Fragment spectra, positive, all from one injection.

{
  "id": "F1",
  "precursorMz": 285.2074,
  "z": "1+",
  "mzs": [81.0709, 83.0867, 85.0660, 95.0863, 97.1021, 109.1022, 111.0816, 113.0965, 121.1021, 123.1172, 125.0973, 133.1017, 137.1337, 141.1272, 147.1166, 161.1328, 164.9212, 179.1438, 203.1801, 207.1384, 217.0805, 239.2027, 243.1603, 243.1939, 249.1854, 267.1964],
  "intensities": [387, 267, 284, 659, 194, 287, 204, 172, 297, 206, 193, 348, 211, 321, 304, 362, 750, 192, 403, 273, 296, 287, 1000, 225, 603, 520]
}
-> Composition C16H29O4+; not identified further. (p = 0.98). Eluted at 6.1 min. CE 25.
Peak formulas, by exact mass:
81.0709: C6H9+
83.0867: C6H11+
85.0660: C5H9O+
95.0863: C7H11+
97.1021: C7H13+
109.1022: C8H13+
111.0816: C7H11O+
113.0965: C7H13O+
121.1021: C9H13+
123.1172: C9H15+
125.0973: C8H13O+
133.1017: C10H13+
137.1337: C10H17+
179.1438: C12H19O+
239.2027: C15H27O2+
243.1603: C13H23O4+

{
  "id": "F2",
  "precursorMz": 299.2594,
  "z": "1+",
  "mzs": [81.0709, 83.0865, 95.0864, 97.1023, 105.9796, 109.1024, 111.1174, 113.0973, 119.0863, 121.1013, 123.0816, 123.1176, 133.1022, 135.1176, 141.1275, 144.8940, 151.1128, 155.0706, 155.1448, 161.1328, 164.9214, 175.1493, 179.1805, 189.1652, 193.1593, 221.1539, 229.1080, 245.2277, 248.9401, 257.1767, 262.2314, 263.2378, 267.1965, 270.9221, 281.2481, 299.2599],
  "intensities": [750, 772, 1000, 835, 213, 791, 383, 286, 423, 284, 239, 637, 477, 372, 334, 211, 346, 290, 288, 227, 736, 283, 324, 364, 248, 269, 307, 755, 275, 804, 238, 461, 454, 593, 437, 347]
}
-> Composition C18H35O3+; not identified further. (p = 0.99). Eluted at 6.5 min. CE 25.
Peak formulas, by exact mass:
81.0709: C6H9+
83.0865: C6H11+
95.0864: C7H11+
97.1023: C7H13+
109.1024: C8H13+
111.1174: C8H15+
113.0973: C7H13O+
119.0863: C9H11+
121.1013: C9H13+
123.0816: C8H11O+
123.1176: C9H15+
133.1022: C10H13+
135.1176: C10H15+
151.1128: C10H15O+
155.1448: C10H19O+
179.1805: C13H23+
245.2277: C18H29+
262.2314: C18H30O+•
299.2599: C18H35O3+ precursor
Ranked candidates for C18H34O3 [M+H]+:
FA 18:1+1O, CCCCCCCCC1OC1CCCCCCCC(=O)O: 28%
12-Oxooctadecanoic acid, CCCCCCC(=O)CCCCCCCCCCC(=O)O: 4%
something else: 68%

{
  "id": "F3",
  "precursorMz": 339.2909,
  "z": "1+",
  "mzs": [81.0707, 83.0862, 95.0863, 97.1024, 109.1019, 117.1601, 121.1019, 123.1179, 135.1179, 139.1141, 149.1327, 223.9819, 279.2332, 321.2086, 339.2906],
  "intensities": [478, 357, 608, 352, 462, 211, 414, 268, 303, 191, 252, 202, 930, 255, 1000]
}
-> Composition C21H39O3+; not identified further. (p = 1.00). Eluted at 6.1 min. CE 25.
Peak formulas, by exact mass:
81.0707: C6H9+
83.0862: C6H11+
95.0863: C7H11+
97.1024: C7H13+
109.1019: C8H13+
121.1019: C9H13+
123.1179: C9H15+
135.1179: C10H15+
279.2332: C18H31O2+
339.2906: C21H39O3+ precursor

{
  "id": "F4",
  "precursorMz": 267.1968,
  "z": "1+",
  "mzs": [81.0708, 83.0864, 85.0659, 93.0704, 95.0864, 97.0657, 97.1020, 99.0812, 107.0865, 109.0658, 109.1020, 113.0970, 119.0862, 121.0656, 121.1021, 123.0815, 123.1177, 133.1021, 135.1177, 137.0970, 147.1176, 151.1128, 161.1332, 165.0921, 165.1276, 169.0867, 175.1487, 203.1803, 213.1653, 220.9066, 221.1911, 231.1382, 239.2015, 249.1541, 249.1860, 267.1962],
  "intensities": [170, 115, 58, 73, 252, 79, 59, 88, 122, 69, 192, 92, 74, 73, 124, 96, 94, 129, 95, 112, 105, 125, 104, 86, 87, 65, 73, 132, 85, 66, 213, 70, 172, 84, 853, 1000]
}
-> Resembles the [M+H]+ spectrum of FA 18:2;O (m/z 297.2424); the precursor differs by -C2H6. So [M+H]+ of C16H26O3. The link is tentative. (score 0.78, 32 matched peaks) May be an in-source fragment of F2. Eluted at 6.6 min. CE 25.
Peak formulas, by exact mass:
81.0708: C6H9+
83.0864: C6H11+
93.0704: C7H9+
95.0864: C7H11+
97.0657: C6H9O+
97.1020: C7H13+
99.0812: C6H11O+
107.0865: C8H11+
109.0658: C7H9O+
109.1020: C8H13+
119.0862: C9H11+
121.0656: C8H9O+
121.1021: C9H13+
123.0815: C8H11O+
123.1177: C9H15+
133.1021: C10H13+
135.1177: C10H15+
137.0970: C9H13O+
147.1176: C11H15+
151.1128: C10H15O+
161.1332: C12H17+
165.0921: C10H13O2+
175.1487: C13H19+
203.1803: C15H23+
213.1653: C16H21+
221.1911: C15H25O+
267.1962: C16H27O3+ precursor

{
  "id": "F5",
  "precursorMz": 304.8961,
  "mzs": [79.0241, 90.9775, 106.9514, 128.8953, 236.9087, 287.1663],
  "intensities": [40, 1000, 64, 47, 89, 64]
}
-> Unassigned. Eluted at 6.7 min. CE 25.

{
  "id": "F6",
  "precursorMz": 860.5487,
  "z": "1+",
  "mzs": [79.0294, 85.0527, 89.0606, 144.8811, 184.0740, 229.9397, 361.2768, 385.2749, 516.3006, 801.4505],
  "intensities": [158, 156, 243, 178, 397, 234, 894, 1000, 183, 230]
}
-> Composition C48H79NO10P+; not identified further. (p = 0.98). Eluted at 6.2 min. CE 25.
Peak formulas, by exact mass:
184.0740: C5H15NO4P+
361.2768: C23H37O3+
385.2749: C18H42O6P+
516.3006: C29H42NO7+

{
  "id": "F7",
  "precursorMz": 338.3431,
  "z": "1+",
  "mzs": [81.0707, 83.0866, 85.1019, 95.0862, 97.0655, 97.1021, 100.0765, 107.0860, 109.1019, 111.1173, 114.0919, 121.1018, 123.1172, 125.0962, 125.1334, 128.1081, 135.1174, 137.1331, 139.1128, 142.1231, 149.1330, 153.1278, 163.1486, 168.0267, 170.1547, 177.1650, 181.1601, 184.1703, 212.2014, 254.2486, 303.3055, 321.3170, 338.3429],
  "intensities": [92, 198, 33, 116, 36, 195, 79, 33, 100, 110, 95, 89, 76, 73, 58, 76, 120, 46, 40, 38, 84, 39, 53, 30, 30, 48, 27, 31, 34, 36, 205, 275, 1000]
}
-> C22H44NO+; most likely C22H43NO as [M+H]+. No structure assigned. (p = 0.97). Eluted at 6.1 min. CE 25.
Peak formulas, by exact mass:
81.0707: C6H9+
83.0866: C6H11+
85.1019: C6H13+
95.0862: C7H11+
97.0655: C6H9O+
97.1021: C7H13+
100.0765: C5H10NO+
107.0860: C8H11+
109.1019: C8H13+
111.1173: C8H15+
114.0919: C6H12NO+
121.1018: C9H13+
123.1172: C9H15+
125.0962: C8H13O+
125.1334: C9H17+
128.1081: C7H14NO+
135.1174: C10H15+
137.1331: C10H17+
139.1128: C9H15O+
142.1231: C8H16NO+
149.1330: C11H17+
153.1278: C10H17O+
163.1486: C12H19+
170.1547: C10H20NO+
177.1650: C13H21+
181.1601: C12H21O+
184.1703: C11H22NO+
321.3170: C22H41O+
338.3429: C22H44NO+ precursor

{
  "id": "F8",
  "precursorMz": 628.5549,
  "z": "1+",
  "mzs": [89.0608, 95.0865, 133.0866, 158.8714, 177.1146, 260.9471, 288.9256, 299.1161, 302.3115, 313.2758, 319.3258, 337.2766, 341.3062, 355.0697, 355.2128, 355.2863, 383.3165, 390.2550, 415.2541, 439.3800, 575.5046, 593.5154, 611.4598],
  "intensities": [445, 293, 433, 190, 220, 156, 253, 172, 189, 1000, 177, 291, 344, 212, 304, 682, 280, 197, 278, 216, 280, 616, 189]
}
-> triacylglycerol; TG 34:0; C37H70O6; [M+NH4]+. Eluted at 6.1 min. CE 25.
Peak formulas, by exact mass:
95.0865: C7H11+
313.2758: C19H37O3+
337.2766: C21H37O3+
355.2863: C21H39O4+

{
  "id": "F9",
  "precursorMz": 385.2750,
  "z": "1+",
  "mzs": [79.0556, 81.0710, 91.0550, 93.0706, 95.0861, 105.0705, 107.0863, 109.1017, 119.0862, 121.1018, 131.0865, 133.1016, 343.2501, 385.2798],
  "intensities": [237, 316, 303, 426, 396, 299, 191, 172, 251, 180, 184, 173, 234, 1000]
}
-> Composition C25H37O3+; not identified further. (p = 1.00). Eluted at 5.9 min. CE 25.
Peak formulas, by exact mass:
79.0556: C6H7+
81.0710: C6H9+
91.0550: C7H7+
93.0706: C7H9+
95.0861: C7H11+
105.0705: C8H9+
107.0863: C8H11+
109.1017: C8H13+
119.0862: C9H11+
121.1018: C9H13+
131.0865: C10H11+
133.1016: C10H13+
385.2798: C25H37O3+ precursor

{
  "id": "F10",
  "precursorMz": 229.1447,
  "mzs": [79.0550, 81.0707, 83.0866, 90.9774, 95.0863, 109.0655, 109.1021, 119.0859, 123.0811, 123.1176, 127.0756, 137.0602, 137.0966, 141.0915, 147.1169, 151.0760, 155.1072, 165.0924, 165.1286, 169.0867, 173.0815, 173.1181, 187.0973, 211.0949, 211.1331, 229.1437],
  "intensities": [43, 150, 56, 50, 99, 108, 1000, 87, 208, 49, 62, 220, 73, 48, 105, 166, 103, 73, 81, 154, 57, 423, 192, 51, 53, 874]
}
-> No annotation. Eluted at 6.1 min. CE 25.

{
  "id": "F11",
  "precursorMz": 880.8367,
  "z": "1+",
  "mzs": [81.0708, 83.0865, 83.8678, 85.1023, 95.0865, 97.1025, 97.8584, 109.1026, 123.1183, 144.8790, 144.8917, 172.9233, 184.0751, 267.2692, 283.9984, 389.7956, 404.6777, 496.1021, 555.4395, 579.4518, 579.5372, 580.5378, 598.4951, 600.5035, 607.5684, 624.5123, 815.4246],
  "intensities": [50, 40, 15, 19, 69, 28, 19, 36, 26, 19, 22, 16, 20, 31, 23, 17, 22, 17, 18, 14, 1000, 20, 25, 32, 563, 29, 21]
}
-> Level 3: TG 52:0 | C55H106O6 | [M+NH4]+. Only the total of carbons and double bonds is known. Eluted at 6.6 min. CE 25.
Peak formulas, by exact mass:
81.0708: C6H9+
95.0865: C7H11+
579.5372: C37H71O4+

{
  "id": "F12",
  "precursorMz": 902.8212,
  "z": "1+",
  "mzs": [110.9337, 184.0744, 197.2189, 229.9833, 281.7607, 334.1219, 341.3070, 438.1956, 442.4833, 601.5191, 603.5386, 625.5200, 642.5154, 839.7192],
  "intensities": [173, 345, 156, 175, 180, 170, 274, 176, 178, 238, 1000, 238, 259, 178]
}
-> Lipid: TG 54:3 (C57H104O6, [M+NH4]+). Sum composition; the individual chains are not resolved. Eluted at 6.3 min. CE 25.
Peak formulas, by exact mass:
341.3070: C21H41O3+
603.5386: C39H71O4+

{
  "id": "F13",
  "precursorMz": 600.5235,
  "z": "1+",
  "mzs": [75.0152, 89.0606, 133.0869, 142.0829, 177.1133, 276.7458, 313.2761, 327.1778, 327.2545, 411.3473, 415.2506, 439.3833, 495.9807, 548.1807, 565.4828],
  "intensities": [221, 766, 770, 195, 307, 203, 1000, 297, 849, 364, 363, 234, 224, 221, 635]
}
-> Level 3: TG 32:0 | C35H66O6 | [M+NH4]+. Only the total of carbons and double bonds is known. Eluted at 6.5 min. CE 25.
Peak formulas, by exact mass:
313.2761: C19H37O3+
327.2545: C19H35O4+
439.3833: C27H51O4+

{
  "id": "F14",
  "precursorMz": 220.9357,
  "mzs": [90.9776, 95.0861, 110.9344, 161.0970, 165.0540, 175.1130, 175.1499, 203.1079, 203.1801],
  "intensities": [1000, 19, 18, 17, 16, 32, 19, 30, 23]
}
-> Unassigned. Eluted at 6.1 min. CE 25.

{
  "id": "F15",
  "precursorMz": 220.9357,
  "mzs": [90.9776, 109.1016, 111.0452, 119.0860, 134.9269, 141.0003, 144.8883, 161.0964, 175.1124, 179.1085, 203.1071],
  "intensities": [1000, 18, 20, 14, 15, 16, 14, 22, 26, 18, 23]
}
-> Not annotated. Eluted at 6.4 min. CE 25.

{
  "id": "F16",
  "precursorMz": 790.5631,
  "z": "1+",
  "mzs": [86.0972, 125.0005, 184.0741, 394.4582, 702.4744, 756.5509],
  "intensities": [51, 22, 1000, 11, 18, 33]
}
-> C42H81NO10P+; most likely C42H80NO10P as [M+H]+. No structure assigned. (p = 0.94). Eluted at 5.9 min. CE 25.
Peak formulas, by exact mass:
86.0972: C5H12N+
184.0741: C5H15NO4P+

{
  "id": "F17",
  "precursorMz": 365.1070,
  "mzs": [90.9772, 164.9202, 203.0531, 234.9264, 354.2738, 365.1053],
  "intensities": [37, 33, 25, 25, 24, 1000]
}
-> No annotation. Eluted at 6.7 min. CE 25.

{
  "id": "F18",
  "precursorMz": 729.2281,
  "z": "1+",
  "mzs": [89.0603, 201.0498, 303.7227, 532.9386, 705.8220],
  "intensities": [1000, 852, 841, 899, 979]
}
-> No confident match or formula. Eluted at 5.9 min. CE 25.

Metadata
Species: Mus musculus
Mass spectrometer: Thermo Q Exactive Plus Orbitrap
Sample: treatment: high-fat diet; material: liver; method: positive mode, reversed phase C18; genotype: LBP overexpression knock-in (LBP KI/KI); time: 16 weeks
Title: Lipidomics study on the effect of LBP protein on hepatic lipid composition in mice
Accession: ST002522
